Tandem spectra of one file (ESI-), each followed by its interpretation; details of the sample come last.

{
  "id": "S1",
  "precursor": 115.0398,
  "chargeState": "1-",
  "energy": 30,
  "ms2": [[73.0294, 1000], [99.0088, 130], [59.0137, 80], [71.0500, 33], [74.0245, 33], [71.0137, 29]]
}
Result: The ion is C5H7O3-. May be an in-source fragment. RT = 112 s.
Assigned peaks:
  59.0137: C2H3O2- (C3H4O lost)
  73.0294: C3H5O2- (C2H2O lost)
  99.0088: C4H3O3- (CH4 lost)

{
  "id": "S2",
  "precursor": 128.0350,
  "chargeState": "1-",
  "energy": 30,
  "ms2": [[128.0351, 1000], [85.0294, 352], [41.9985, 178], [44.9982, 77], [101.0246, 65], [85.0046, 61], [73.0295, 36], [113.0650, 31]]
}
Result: The ion is C5H6NO3-. RT = 116 s.
Assigned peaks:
  41.9985: CNO- (C4H6O2 lost)
  44.9982: CHO2- (C4H5NO lost)
  73.0295: C3H5O2- (C2HNO lost)
  85.0294: C4H5O2- (HNCO lost)
  101.0246: C4H5O3- (HCN lost)
  128.0351: C5H6NO3- (precursor)

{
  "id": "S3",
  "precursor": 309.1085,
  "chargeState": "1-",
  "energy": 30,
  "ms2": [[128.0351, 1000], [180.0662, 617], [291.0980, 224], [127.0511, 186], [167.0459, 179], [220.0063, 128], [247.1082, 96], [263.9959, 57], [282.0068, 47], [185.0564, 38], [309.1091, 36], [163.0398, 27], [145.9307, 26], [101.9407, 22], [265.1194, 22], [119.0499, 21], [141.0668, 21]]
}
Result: Neutral formula C14H18N2O6 ([M-H]-); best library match Glutamyltyrosine, SMILES NC(CCC(=O)NC(Cc1ccc(O)cc1)C(=O)O)C(=O)O. RT = 118 s.
Assigned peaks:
  119.0499: C8H7O-
  127.0511: C5H7N2O2-
  128.0351: C5H6NO3- (piece *C(=O)CCC(N)C(=O)O)
  141.0668: C6H9N2O2-
  163.0398: C9H7O3- (piece *C(Cc1ccc(O)cc1)C(=O)O)
  167.0459: C7H7N2O3-
  180.0662: C9H10NO3- (piece *NC(Cc1ccc(O)cc1)C(=O)O)
  185.0564: C7H9N2O4-
  247.1082: C13H15N2O3- (CH2O3 lost)
  265.1194: C13H17N2O4- (CO2 lost)
  291.0980: C14H15N2O5- (H2O lost)
  309.1091: C14H17N2O6- (precursor)

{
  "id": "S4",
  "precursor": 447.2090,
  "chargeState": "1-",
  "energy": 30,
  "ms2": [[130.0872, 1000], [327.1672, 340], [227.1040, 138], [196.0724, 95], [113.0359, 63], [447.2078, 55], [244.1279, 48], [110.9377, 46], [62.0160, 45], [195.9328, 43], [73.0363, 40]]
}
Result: C18H31N4O9-; most likely C18H32N4O9 as [M-H]-. No structure assigned. RT = 124 s.
Ranked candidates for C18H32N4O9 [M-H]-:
  CC(=O)NC1C(NC(=O)CC(N)C(=O)NC(CC(C)C)C(=O)O)OC(CO)C(O)C1O (in silico): 0.09
  CCC(C)C(NC(=O)C(N)CC(=O)NC1OC(CO)C(O)C(O)C1NC(C)=O)C(=O)O (in silico): 0.04
  none of these: 0.87
Assigned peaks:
  113.0359: C4H5N2O2-
  130.0872: C6H12NO2-
  196.0724: C8H10N3O3-
  227.1040: C10H15N2O4-
  327.1672: C14H23N4O5-
  447.2078: C18H31N4O9- (precursor)

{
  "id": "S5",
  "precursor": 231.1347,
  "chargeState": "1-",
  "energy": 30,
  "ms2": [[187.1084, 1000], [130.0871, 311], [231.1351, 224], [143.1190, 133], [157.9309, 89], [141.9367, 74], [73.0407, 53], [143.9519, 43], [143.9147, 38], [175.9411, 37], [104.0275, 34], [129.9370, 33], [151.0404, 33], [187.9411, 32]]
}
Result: C10H19N2O4-; most likely C10H20N2O4 as [M-H]-. No structure assigned. RT = 126 s.
Ranked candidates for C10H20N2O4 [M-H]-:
  Threonylleucine, CC(C)CC(NC(=O)C(N)C(C)O)C(=O)O: 0.24
  Thr-Ile, CCC(C)C(NC(=O)C(N)C(C)O)C(=O)O: 0.13
  none of these: 0.63
Assigned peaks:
  73.0407: C2H5N2O-
  130.0871: C6H12NO2-
  143.1190: C7H15N2O- (C3H4O3 lost)
  187.1084: C8H15N2O3- (C2H4O lost)
  231.1351: C10H19N2O4- (precursor)

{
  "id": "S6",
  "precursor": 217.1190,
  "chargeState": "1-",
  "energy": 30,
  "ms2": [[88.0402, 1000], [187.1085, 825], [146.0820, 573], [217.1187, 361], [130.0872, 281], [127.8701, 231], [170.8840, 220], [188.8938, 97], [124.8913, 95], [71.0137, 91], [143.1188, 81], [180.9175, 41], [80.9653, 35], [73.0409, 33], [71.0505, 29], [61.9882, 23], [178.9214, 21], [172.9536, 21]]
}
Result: The ion is C9H17N2O4-. RT = 131 s.
Assigned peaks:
  71.0137: C3H3O2-
  88.0402: C3H6NO2-
  130.0872: C6H12NO2- (C3H5NO2 lost)
  143.1188: C7H15N2O- (C2H2O3 lost)
  146.0820: C6H12NO3- (C3H5NO lost)
  187.1085: C8H15N2O3- (CH2O lost)
  217.1187: C9H17N2O4- (precursor)

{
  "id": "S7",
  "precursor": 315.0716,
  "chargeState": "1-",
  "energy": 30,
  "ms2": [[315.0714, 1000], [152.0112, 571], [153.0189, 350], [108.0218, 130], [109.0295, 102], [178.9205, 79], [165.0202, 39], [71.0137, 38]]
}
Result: C13H15O9-; most likely C13H16O9 as [M-H]-. No structure assigned. RT = 132 s.
Assigned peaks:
  71.0137: C3H3O2-
  108.0218: C6H4O2-•
  109.0295: C6H5O2-
  152.0112: C7H4O4-•
  153.0189: C7H5O4-
  315.0714: C13H15O9- (precursor)

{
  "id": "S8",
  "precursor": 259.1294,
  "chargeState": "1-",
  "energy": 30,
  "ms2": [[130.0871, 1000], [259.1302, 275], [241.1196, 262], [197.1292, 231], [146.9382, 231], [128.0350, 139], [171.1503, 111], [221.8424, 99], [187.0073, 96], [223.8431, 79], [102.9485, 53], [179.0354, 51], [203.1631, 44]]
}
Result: C11H19N2O5-; most likely C11H20N2O5 as [M-H]-. No structure assigned. RT = 133 s.
Ranked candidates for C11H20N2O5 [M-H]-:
  Glu-Leu, CC(C)CC(NC(=O)C(N)CCC(=O)O)C(=O)O: 0.22
  glutamylisoleucine, CCC(C)C(NC(=O)C(N)CCC(=O)O)C(=O)O: 0.11
  none of these: 0.67
Assigned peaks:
  128.0350: C5H6NO3-
  130.0871: C6H12NO2-
  171.1503: C9H19N2O- (C2O4 lost)
  197.1292: C10H17N2O2- (CH2O3 lost)
  241.1196: C11H17N2O4- (H2O lost)
  259.1302: C11H19N2O5- (precursor)

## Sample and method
Source: Mus musculus
Instrument: Thermo Orbitrap Exploris 120
Study design: Young mice were gavaged with sodium fluoride at low or high dose or with saline for 8 weeks to test how fluoride affects the intestinal barrier and gut microbiota. Ileal contents were profiled by untargeted metabolomics to link metabolite changes to barrier and cytoskeleton effects.
Time: 8 weeks
Material: ileal contents
Treatment: sodium fluoride (gavage)
Strain: C57BL/6J
Extract: 80% methanol-water
Dose: 24 mg/kg
Project: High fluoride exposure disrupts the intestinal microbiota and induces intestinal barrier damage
